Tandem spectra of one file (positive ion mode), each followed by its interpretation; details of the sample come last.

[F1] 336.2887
(81.070 28) "C6H9+"
(83.086 19)
(85.029 12)
(91.054 574) "C7H7+"
(95.086 25) "C7H11+"
(97.028 9)
(98.096 9)
(109.101 17)
(136.112 8)
(156.138 11)
(174.076 10)
(174.149 8)
(184.170 9)
(210.222 28) "C14H28N+ (loss of C7H10O2)"
(226.217 94) "C14H28NO+ (loss of C7H10O)"
(228.232 64) "C14H30NO+ (loss of C7H8O)"
(244.227 101) "C14H30NO2+ (loss of C7H8)"
(336.290 999) "precursor"
ID: Ion C21H38NO2+, likely [M]+ of C21H38NO2; structure open. Class: Benzene and substituted derivatives. Confidence 0.91. Eluted at 8.5 min.
Structure candidates for C21H38NO2 [M]+, most likely first: 18% C[N+](C)(CCCCCCCCCCC(O)CO)Cc1ccccc1 (in silico); 82% other

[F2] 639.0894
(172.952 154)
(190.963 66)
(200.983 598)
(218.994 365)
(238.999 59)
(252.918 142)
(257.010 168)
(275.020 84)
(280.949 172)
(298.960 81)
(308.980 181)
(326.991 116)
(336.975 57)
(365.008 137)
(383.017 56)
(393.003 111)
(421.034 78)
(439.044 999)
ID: No confident match or formula. Eluted at 8.2 min.

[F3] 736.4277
(81.070 52) "C6H9+"
(85.028 285) "C4H5O2+"
(91.039 61) "C3H7O3+"
(97.028 164) "C5H5O2+"
(105.070 46) "C8H9+"
(109.101 50) "C8H13+"
(121.101 49) "C9H13+"
(127.039 89) "C6H7O3+"
(133.101 73) "C10H13+"
(142.123 59) "C8H16NO+"
(143.086 48) "C11H11+"
(145.050 48) "C6H9O4+"
(145.101 63) "C11H13+"
(147.117 94) "C11H15+"
(157.101 151) "C12H13+"
(159.117 95) "C12H15+"
(253.195 192) "C19H25+"
(736.427 999) "precursor"
ID: Composition C39H62NO12+; not identified further. Class: Steroids and steroid derivatives. Confidence 0.94. Eluted at 8.4 min.

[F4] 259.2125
(72.081 97) "C4H10N+ (loss of C8H17N3O2)"
(73.065 137) "C4H9O+ (loss of C8H18N4O)"
(76.040 22)
(84.081 118) "C5H10N+ (loss of C7H17N3O2)"
(85.084 46)
(87.080 16)
(88.039 33) "C3H6NO2+ (loss of C9H21N3)"
(129.102 33) "C6H13N2O+ (loss of C6H14N2O)"
(130.086 118) "C6H12NO2+ (loss of C6H15N3)"
(144.102 83) "C7H14NO2+ (loss of C5H13N3)"
(145.106 41)
(168.113 95)
(185.165 338) "C10H21N2O+ (loss of C2H6N2O)"
(186.149 732) "C10H20NO2+ (loss of C2H7N3)"
(203.176 117) "C10H23N2O2+ (loss of C2H4N2)"
(228.171 32) "C11H22N3O2+ (loss of CH5N)"
(242.186 86) "C12H24N3O2+ (loss of NH3)"
(259.213 999) "precursor"
ID: Composition C12H27N4O2+; not identified further. Confidence 0.95. Eluted at 8.1 min.

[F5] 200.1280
(71.086 38) "C5H11+ (loss of C5H7NO3)"
(72.081 6)
(84.044 43) "C4H6NO+ (loss of C6H12O2)"
(84.081 10)
(85.028 89) "C4H5O2+ (loss of C6H13NO)"
(87.044 7)
(88.112 77) "C5H14N+ (loss of C5H4O3)"
(95.013 7)
(98.984 212)
(102.055 54) "C4H8NO2+ (loss of C6H10O)"
(112.039 10)
(127.015 72)
(128.951 12)
(130.050 354) "C5H8NO3+ (loss of C5H10)"
(146.961 9)
(172.133 29) "C9H18NO2+ (loss of CO)"
(182.118 7)
(200.128 999) "precursor"
ID: Composition C10H18NO3+; not identified further. Another ion of the same compound would help confirm this. Confidence 0.95. Eluted at 8.0 min.

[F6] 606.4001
(70.065 74) "C4H8N+"
(85.028 51) "C4H5O2+"
(101.023 46) "C4H5O3+"
(105.070 55) "C8H9+"
(107.086 38) "C8H11+"
(114.091 41) "C6H12NO+"
(119.086 34) "C9H11+"
(124.112 43) "C8H14N+"
(126.128 58) "C8H16N+"
(127.039 36) "C6H7O3+"
(145.101 44) "C11H13+"
(147.117 87) "C11H15+"
(159.117 56) "C12H15+"
(161.133 225) "C12H17+"
(173.132 33) "C13H17+"
(255.211 134) "C19H27+"
(588.390 117) "C34H54NO7+ (loss of H2O)"
(606.401 999) "precursor"
ID: Ion C34H56NO8+, likely [M+H]+ of C34H55NO8; structure open. Class: Steroids and steroid derivatives. Confidence 0.93. Eluted at 8.7 min.

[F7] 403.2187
(70.065 31)
(72.081 999) "C4H10N+"
(84.081 28)
(86.096 444) "C5H12N+"
(129.102 21)
(132.102 22)
(134.045 15)
(143.118 390) "C7H15N2O+"
(157.134 34)
(171.113 211) "C8H15N2O2+"
(185.129 25)
(201.123 17)
(219.134 26)
(225.160 66) "C12H21N2O2+ (loss of C5H10N2O5)"
(233.113 254) "C9H17N2O5+ (loss of C8H14N2O2)"
(247.128 26)
(270.181 55) "C13H24N3O3+ (loss of C4H7NO4)"
(272.124 22)
ID: Ion C17H31N4O7+, likely [M+H]+ of C17H30N4O7; structure open. Confidence 1.00. Eluted at 7.7 min.
Structure candidates for C17H30N4O7 [M+H]+, most likely first: 7% CC(C)CC(NC(=O)CN)C(=O)NC(C(=O)NC(CC(=O)O)C(=O)O)C(C)C (in silico); 4% CCC(C)C(NC(=O)CN)C(=O)NC(C(=O)NC(CC(=O)O)C(=O)O)C(C)C (in silico); 89% other

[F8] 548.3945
(70.065 48) "C4H8N+"
(73.029 94) "C3H5O2+"
(84.081 64) "C5H10N+"
(105.070 25) "C8H9+"
(107.086 19) "C8H11+"
(109.101 24) "C8H13+"
(114.091 27) "C6H12NO+"
(115.039 19) "C5H7O3+"
(124.112 31) "C8H14N+"
(126.128 41) "C8H16N+"
(133.101 19) "C10H13+"
(145.101 27) "C11H13+"
(147.117 58) "C11H15+"
(159.117 31) "C12H15+"
(161.133 105) "C12H17+"
(255.211 110) "C19H27+"
(530.383 102) "C32H52NO5+ (loss of H2O)"
(548.395 999) "precursor"
ID: Composition C32H54NO6+; not identified further. Class: Steroids and steroid derivatives. Confidence 1.00. Eluted at 8.7 min.

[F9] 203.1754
(70.066 26)
(72.081 331) "C4H10N+ (loss of C6H13NO2)"
(73.065 165) "C4H9O+ (loss of C6H14N2O)"
(76.039 19)
(84.081 211) "C5H10N+ (loss of C5H13NO2)"
(86.096 59) "C5H12N+ (loss of C5H11NO2)"
(88.039 43) "C3H6NO2+ (loss of C7H17N)"
(100.024 14)
(101.060 19)
(112.076 13)
(112.112 922) "C7H14N+ (loss of C3H9NO2)"
(129.055 19)
(129.139 646) "C7H17N2+ (loss of C3H6O2)"
(130.086 140) "C6H12NO2+ (loss of C4H11N)"
(132.102 13)
(144.102 59) "C7H14NO2+ (loss of C3H9N)"
(186.149 999) "C10H20NO2+ (loss of NH3)"
(203.175 247) "precursor"
ID: Composition C10H23N2O2+; not identified further. Confidence 1.00. Eluted at 7.7 min.

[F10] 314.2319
(70.065 47) "C4H8N+"
(72.081 40) "C4H10N+"
(81.070 39) "C6H9+"
(84.081 757) "C5H10N+"
(86.096 28)
(99.044 14)
(102.091 27)
(112.112 14)
(114.091 37) "C6H12NO+"
(123.117 36) "C9H15+ (loss of C8H17NO4)"
(143.094 17)
(145.049 34) "C6H9O4+ (loss of C11H23N)"
(156.065 15)
(184.170 55) "C11H22NO+ (loss of C6H10O3)"
(202.107 61) "C9H16NO4+ (loss of C8H16)"
(209.027 19)
(296.221 775) "C17H30NO3+ (loss of H2O)"
(314.232 999) "precursor"
ID: Composition C17H32NO4+; not identified further. Confidence 0.94. Eluted at 7.8 min.

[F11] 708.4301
(73.029 218) "C3H5O2+"
(85.028 87) "C4H5O2+"
(97.028 103) "C5H5O2+"
(105.070 56) "C8H9+"
(107.086 45) "C8H11+"
(115.039 83) "C5H7O3+"
(119.086 44) "C9H11+"
(133.101 41) "C10H13+"
(135.117 41) "C10H15+"
(142.123 51) "C8H16NO+"
(145.101 63) "C11H13+"
(147.117 100) "C11H15+"
(159.117 63) "C12H15+"
(161.133 178) "C12H17+"
(173.133 49) "C13H17+"
(255.211 228) "C19H27+"
(414.336 47) "C27H44NO2+"
(708.432 999) "precursor"
ID: Ion C38H62NO11+, likely [M+H]+ of C38H61NO11; structure open. Class: Steroids and steroid derivatives. Confidence 0.98. Eluted at 8.4 min.

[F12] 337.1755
(72.081 15)
(84.081 232) "C5H10N+"
(89.038 17)
(91.054 17)
(98.096 40) "C6H12N+"
(117.034 86) "C8H5O+"
(123.117 15)
(130.086 242) "C6H12NO2+"
(143.118 25)
(145.028 482) "C9H5O2+ (loss of C8H20N2O3)"
(149.060 34)
(161.129 623) "C7H17N2O2+ (loss of C10H8O3)"
(172.952 16)
(177.055 999) "C10H9O3+ (loss of C7H16N2O2)"
(200.984 45)
(218.995 22)
(257.010 22)
(337.176 151) "precursor"
ID: Ion C17H25N2O5+, likely [M+H]+ of C17H24N2O5; structure open. Confidence 0.93. Eluted at 8.0 min.
Structure candidates for C17H24N2O5 [M+H]+, most likely first: 9% CNC(CCCCNC(=O)C=Cc1ccc(O)c(OC)c1)C(=O)O (in silico); 6% CNCCCCC(NC(=O)C=Cc1ccc(O)c(OC)c1)C(=O)O (in silico); 85% other

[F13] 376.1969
(84.081 654) "C5H10N+"
(85.028 88) "C4H5O2+"
(86.097 105) "C5H12N+"
(95.013 153) "C5H3O2+"
(95.049 72) "C6H7O+"
(109.101 89) "C8H13+"
(120.081 80) "C8H10N+"
(126.091 250) "C7H12NO+"
(136.062 169)
(137.060 168) "C8H9O2+"
(144.102 175) "C7H14NO2+"
(154.123 230) "C9H16NO+"
(172.133 472) "C9H18NO2+"
(216.159 72) "C11H22NO3+ (loss of C6H8O5)"
(288.144 173) "C13H22NO6+ (loss of C4H8O2)"
(348.167 72)
(358.186 118) "C17H28NO7+ (loss of H2O)"
(376.198 999) "precursor"
ID: Formula only (level 4): ion C17H30NO8+; adduct uncertain. Eluted at 8.0 min.

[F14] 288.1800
(72.081 62) "C4H10N+"
(74.060 999) "C3H8NO+"
(81.070 56) "C6H9+"
(83.073 15)
(84.081 30)
(95.085 18)
(100.076 138) "C5H10NO+ (loss of C9H16O4)"
(114.091 10)
(115.039 34)
(123.117 90) "C9H15+ (loss of C5H11NO5)"
(156.138 141) "C9H18NO+ (loss of C5H8O4)"
(270.244 14)
(288.180 484) "precursor"
ID: Ion C14H26NO5+, likely [M+H]+ of C14H25NO5; structure open. Confidence 0.99. Eluted at 8.2 min.
Structure candidates for C14H25NO5 [M+H]+, most likely first: 16% COC(=O)CCC(=O)OC1CC(C)(C)N(O)C(C)(C)C1; 11% CC1(C)CC(OC(=O)CCCC(=O)O)CC(C)(C)N1O (in silico); 4% CC(CC(=O)O)C(=O)OC1CC(C)(C)N(O)C(C)(C)C1; 69% other

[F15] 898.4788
(85.029 924) "C4H5O2+"
(91.039 98) "C3H7O3+"
(93.070 97) "C7H9+"
(97.028 460) "C5H5O2+"
(105.070 104) "C8H9+"
(109.028 122) "C6H5O2+"
(121.101 99) "C9H13+"
(127.039 295) "C6H7O3+"
(133.101 160) "C10H13+"
(142.123 129) "C8H16NO+"
(143.086 145) "C11H11+"
(145.050 174) "C6H9O4+"
(145.101 123) "C11H13+"
(147.117 180) "C11H15+"
(157.101 294) "C12H13+"
(159.117 215) "C12H15+"
(253.195 347) "C19H25+"
(898.480 999) "precursor"
ID: Composition C45H72NO17+; not identified further. Class: Steroids and steroid derivatives. Confidence 0.97. Eluted at 8.4 min.

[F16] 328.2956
(70.065 60) "C4H8N+"
(72.081 58) "C4H10N+"
(73.065 56) "C4H9O+"
(84.081 999) "C5H10N+"
(86.096 42) "C5H12N+"
(110.096 101) "C7H12N+"
(127.112 41) "C8H15O+"
(128.107 225) "C7H14NO+"
(141.139 50) "C8H17N2+ (loss of C10H21NO2)"
(149.117 47)
(184.169 391) "C11H22NO+ (loss of C7H16N2O)"
(255.243 82) "C15H31N2O+ (loss of C3H7NO)"
(267.243 57) "C16H31N2O+ (loss of C2H7NO)"
(283.174 42)
(284.269 238) "C16H34N3O+ (loss of C2H4O)"
(310.285 59) "C18H36N3O+ (loss of H2O)"
(311.269 42) "C18H35N2O2+ (loss of NH3)"
(328.295 140) "precursor"
ID: Ion C18H38N3O2+, likely [M+H]+ of C18H37N3O2; structure open. Confidence 0.90. Eluted at 7.9 min.

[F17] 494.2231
(73.029 29) "C3H5O2+"
(81.034 54) "C5H5O+"
(84.081 26)
(85.029 999) "C4H5O2+"
(91.039 50) "C3H7O3+"
(95.049 658) "C6H7O+"
(97.028 277) "C5H5O2+"
(99.044 45) "C5H7O2+"
(107.049 261) "C7H7O+"
(109.028 96) "C6H5O2+"
(127.039 307) "C6H7O3+"
(135.080 887) "C9H11O+"
(145.050 451) "C6H9O4+"
(153.091 434) "C9H13O2+"
(163.060 93) "C6H11O5+"
(219.102 34)
(261.112 32)
(447.348 42)
ID: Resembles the [M+NH4]+ spectrum of jasminoside R (CC1=C(C(=O)OC2OC(COC3OC(CO)C(O)C(O)C3O)C(O)C(O)C2O)C(C)(C)CC=C1, m/z 508.2389); the precursor differs by -CH2. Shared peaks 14, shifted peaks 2. Formula C21H32O12, [M+NH4]+. The formula is firmer than the structure. Eluted at 8.4 min.

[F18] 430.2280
(70.065 101)
(73.029 638) "C3H5O2+"
(84.081 136)
(85.029 807) "C4H5O2+"
(86.096 111)
(97.028 750) "C5H5O2+"
(109.029 72) "C6H5O2+"
(115.039 389) "C5H7O3+"
(119.107 999) "C6H15O2+"
(127.039 384) "C6H7O3+"
(133.050 330) "C5H9O4+"
(145.050 441) "C6H9O4+"
(241.071 85)
(253.195 82)
(259.081 85)
(269.189 92)
(271.205 96)
(412.321 420)
ID: Ion C17H36NO11+, likely [M+NH4]+ of C17H32O11; structure open. Confidence 0.99. Eluted at 8.2 min.

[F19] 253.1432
(79.054 207) "C6H7+ (loss of C8H14O4)"
(81.070 173) "C6H9+ (loss of C8H12O4)"
(85.065 145) "C5H9O+ (loss of C9H12O3)"
(91.054 999) "C7H7+ (loss of C7H14O4)"
(93.070 180) "C7H9+ (loss of C7H12O4)"
(95.049 201) "C6H7O+ (loss of C8H14O3)"
(105.070 246) "C8H9+ (loss of C6H12O4)"
(107.085 135) "C8H11+ (loss of C6H10O4)"
(125.096 125) "C8H13O+ (loss of C6H8O3)"
(129.055 129) "C6H9O3+ (loss of C8H12O)"
(129.070 133) "C10H9+ (loss of C4H12O4)"
(133.065 176) "C9H9O+ (loss of C5H12O3)"
(155.070 301) "C8H11O3+ (loss of C6H10O)"
(171.117 127) "C13H15+ (loss of CH6O4)"
(175.112 163) "C12H15O+ (loss of C2H6O3)"
(193.122 129) "C12H17O2+ (loss of C2H4O2)"
(235.132 263) "C14H19O3+ (loss of H2O)"
(253.142 336) "precursor"
ID: Composition C14H21O4+; not identified further. Confidence 1.00. Eluted at 7.9 min.
Structure candidates for C14H20O4 [M+H]+, most likely first: 11% aspergillide C, CC1CCCC=CC2C=CC(O)C(CC(=O)O1)O2; 3% CC1CCCCC2C(=O)C=CC(O)C2CC(=O)O1; 86% other

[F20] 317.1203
(81.070 10) "C6H9+"
(84.081 9)
(85.028 12) "C4H5O2+"
(95.085 7) "C7H11+"
(109.101 5)
(123.117 11) "C9H15+ (loss of C3H7NaO8)"
(155.068 160) "C6H12NaO3+ (loss of C6H10O5)"
(185.042 146) "C6H10NaO5+ (loss of C6H12O3)"
(203.053 59) "C6H12NaO6+ (loss of C6H10O2)"
(317.120 999) "precursor"
ID: Ion C12H22NaO8+, likely [M+Na]+ of C12H22O8; structure open. Confidence 0.99. Eluted at 8.2 min.

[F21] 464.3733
(95.085 42) "C7H11+"
(105.070 47) "C8H9+"
(107.086 51) "C8H11+"
(121.101 39)
(133.101 43) "C10H13+"
(135.117 39)
(145.101 44) "C11H13+"
(147.117 113) "C11H15+"
(159.117 70) "C12H15+"
(161.133 576) "C12H17+"
(173.133 49) "C13H17+"
(174.149 95) "C9H20NO2+"
(255.211 338) "C19H27+"
(273.221 999) "C19H29O+ (loss of C9H21NO3)"
(303.050 38)
(432.348 390) "C27H46NO3+ (loss of CH4O)"
(446.364 83) "C28H48NO3+ (loss of H2O)"
(464.374 218) "precursor"
ID: Composition C28H50NO4+; not identified further. Class: Steroids and steroid derivatives. Confidence 0.98. Eluted at 8.4 min.

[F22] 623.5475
(70.066 16) "C4H8N+"
(72.081 55) "C4H10N+"
(81.070 17) "C6H9+"
(84.081 325) "C5H10N+"
(85.028 14)
(98.096 17)
(112.112 999) "C7H14N+"
(118.086 15)
(127.112 17)
(129.139 499) "C7H17N2+"
(184.170 172)
(255.242 19)
(312.300 42)
(329.328 31)
(478.387 13)
(577.375 17)
(605.539 31)
(623.547 855) "precursor"
ID: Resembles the [M+H]+ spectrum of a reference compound (CC(CCC(=O)NCCCNCCCCNCCCN)C1CCC2C3C(O)CC4CC(O)CCC4(C)C3CC(O)C12C, m/z 593.5000); the precursor differs by +C2H6. 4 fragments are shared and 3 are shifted. Likely C36H70N4O4, observed as [M+H]+. The scaffold is a hypothesis. Eluted at 8.8 min.

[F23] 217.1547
(70.065 72) "C4H8N+ (loss of C6H13NO3)"
(71.086 223) "C5H11+ (loss of C5H10N2O3)"
(84.045 660) "C4H6NO+ (loss of C6H15NO2)"
(84.081 95) "C5H10N+ (loss of C5H11NO3)"
(85.028 78) "C4H5O2+ (loss of C6H16N2O)"
(88.112 999) "C5H14N+ (loss of C5H7NO3)"
(91.054 80) "C7H7+ (loss of C3H14N2O3)"
(121.065 79) "C8H9O+ (loss of C2H12N2O2)"
(129.070 106)
(130.050 445) "C5H8NO3+ (loss of C5H13N)"
(143.086 65)
(157.101 168)
(171.117 167)
(171.149 219) "C9H19N2O+ (loss of CH2O2)"
(189.127 67)
(199.112 100)
(200.128 932) "C10H18NO3+ (loss of NH3)"
(217.154 232) "precursor"
ID: Ion C10H21N2O3+, likely [M+H]+ of C10H20N2O3; structure open. Class: Carboxylic acids and derivatives. Confidence 0.95. Eluted at 7.9 min.
Structure candidates for C10H20N2O3 [M+H]+, most likely first: 17% 2-amino-5-oxo-5-(pentylamino)pentanoic acid, CCCCCNC(=O)CCC(N)C(=O)O; 8% CC(C)CCNC(=O)CCC(N)C(=O)O (in silico); 5% 2-amino-5-(2-methylbutylamino)-5-oxopentanoic acid, CCC(C)CNC(=O)CCC(N)C(=O)O (in silico); 70% other

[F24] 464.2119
(73.029 841) "C3H5O2+"
(84.081 106)
(85.029 992) "C4H5O2+"
(95.049 375) "C6H7O+"
(97.028 759) "C5H5O2+"
(107.049 335) "C7H7O+"
(115.039 384) "C5H7O3+"
(127.039 378) "C6H7O3+"
(133.050 351) "C5H9O4+"
(135.080 999) "C9H11O+"
(145.050 488) "C6H9O4+"
(153.091 406) "C9H13O2+"
(165.092 89) "C10H13O2+"
(219.102 93) "C13H15O3+"
(241.071 90) "C11H13O6+"
(259.080 93)
(303.049 532)
(447.346 123)
ID: Composition C20H34NO11+; not identified further. Confidence 1.00. Eluted at 8.5 min.

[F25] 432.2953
(71.049 43) "C4H7O+"
(81.070 45) "C6H9+"
(84.081 87) "C5H10N+"
(86.060 433) "C4H8NO+"
(87.044 158) "C4H7O2+"
(95.086 100) "C7H11+"
(98.060 93) "C5H8NO+"
(104.071 58) "C4H10NO2+"
(106.065 71) "C7H8N+"
(130.123 136) "C7H16NO+"
(160.043 72)
(161.133 47) "C12H17+"
(198.149 877) "C11H20NO2+"
(216.160 999) "C11H22NO3+"
(287.055 110)
(414.285 71) "C22H40NO6+ (loss of H2O)"
(414.337 60)
(432.295 234) "precursor"
ID: Best ion formula, uncertain: C22H42NO7+. Confidence 0.90. Eluted at 8.7 min.

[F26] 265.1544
(81.045 95) "C4H5N2+ (loss of C10H16O3)"
(95.060 85) "C5H7N2+ (loss of C9H14O3)"
(107.060 42) "C6H7N2+ (loss of C8H14O3)"
(121.076 29) "C7H9N2+ (loss of C7H12O3)"
(123.055 212) "C6H7N2O+ (loss of C8H14O2)"
(133.076 37) "C8H9N2+ (loss of C6H12O3)"
(136.039 148) "C7H6NO2+ (loss of C7H15NO)"
(137.035 33) "C6H5N2O2+ (loss of C8H16O)"
(145.076 29) "C9H9N2+ (loss of C5H12O3)"
(174.055 107)
(201.139 93) "C13H17N2+ (loss of CH2O2 + H2O)"
(202.050 201)
(219.150 41) "C13H19N2O+ (loss of CH2O2)"
(229.134 560) "C14H17N2O+ (loss of 2 H2O)"
(247.072 38)
(247.144 550) "C14H19N2O2+ (loss of H2O)"
(248.055 84)
(265.154 999) "precursor"
ID: Composition C14H21N2O3+; not identified further. Confidence 0.99. Eluted at 8.1 min.

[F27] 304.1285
(81.070 71) "C6H9+"
(84.045 261) "C4H6NO+"
(95.060 66) "C5H7N2+"
(114.055 502) "C5H8NO2+ (loss of C10H10N2O2)"
(120.081 109) "C8H10N+ (loss of C7H8N2O4)"
(130.050 100) "C5H8NO3+ (loss of C10H10N2O)"
(130.065 70) "C9H8N+ (loss of C6H10N2O4)"
(136.062 97)
(141.066 67) "C6H9N2O2+ (loss of C9H9NO2)"
(142.050 999) "C6H8NO3+ (loss of C9H10N2O)"
(169.061 66) "C7H9N2O3+ (loss of C8H9NO)"
(170.045 216) "C7H8NO4+ (loss of C8H10N2)"
(215.128 132)
(216.160 63)
(268.227 105)
(286.118 315) "C15H16N3O3+ (loss of H2O)"
(286.237 115)
(287.102 176) "C15H15N2O4+ (loss of NH3)"
ID: Ion C15H18N3O4+, likely [M+H]+ of C15H17N3O4; structure open. Class: Carboxylic acids and derivatives. Confidence 0.92. Eluted at 8.0 min.
Structure candidates for C15H17N3O4 [M+H]+, most likely first: 22% NC(=O)CCC(NCC(=O)c1c[nH]c2ccccc12)C(=O)O (in silico); 78% other

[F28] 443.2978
(70.065 361) "C4H8N+"
(72.081 85) "C4H10N+"
(84.081 79) "C5H10N+"
(85.028 79) "C4H5O2+"
(86.096 982) "C5H12N+"
(115.087 52) "C5H11N2O+"
(116.070 116) "C5H10NO2+"
(119.107 47) "C6H15O2+"
(128.107 165) "C7H14NO+"
(147.044 74) "C9H7O2+"
(156.113 144) "C7H14N3O+"
(158.093 91) "C6H12N3O2+"
(175.119 288) "C6H15N4O2+"
(212.037 54)
(215.139 48) "C10H19N2O3+"
(229.155 93) "C11H21N2O3+"
(271.175 123) "C12H23N4O3+ (loss of C8H16N2O2)"
(443.297 999) "precursor"
ID: Ion C20H39N6O5+, likely [M+H]+ of C20H38N6O5; structure open. Confidence 0.93. Eluted at 8.1 min.

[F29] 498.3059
(70.065 127) "C4H8N+"
(81.070 58) "C6H9+"
(84.081 999) "C5H10N+"
(86.096 55) "C5H12N+"
(95.085 150) "C7H11+"
(105.070 66) "C8H9+"
(107.086 76) "C8H11+"
(109.101 130) "C8H13+"
(119.086 364) "C9H11+"
(133.101 499) "C10H13+"
(135.117 113) "C10H15+"
(144.102 189) "C7H14NO2+"
(147.117 107) "C11H15+"
(175.148 834) "C13H19+"
(193.158 68) "C13H21O+"
(213.123 70)
(306.155 118) "C13H24NO7+ (loss of C13H20O)"
(498.307 566) "precursor"
ID: Composition C26H44NO8+; not identified further. Confidence 0.98. Eluted at 8.2 min.

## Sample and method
Sample origin: Solanum lycopersicum
Mass spectrometer: Q Exactive
Time: 24h
Method: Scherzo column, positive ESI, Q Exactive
Extract: methanol-water (1:1)
Material: Seedling
Data set: Tomato Endophyte Positive Mode
Keywords: Tomato, Endophyte
Accession: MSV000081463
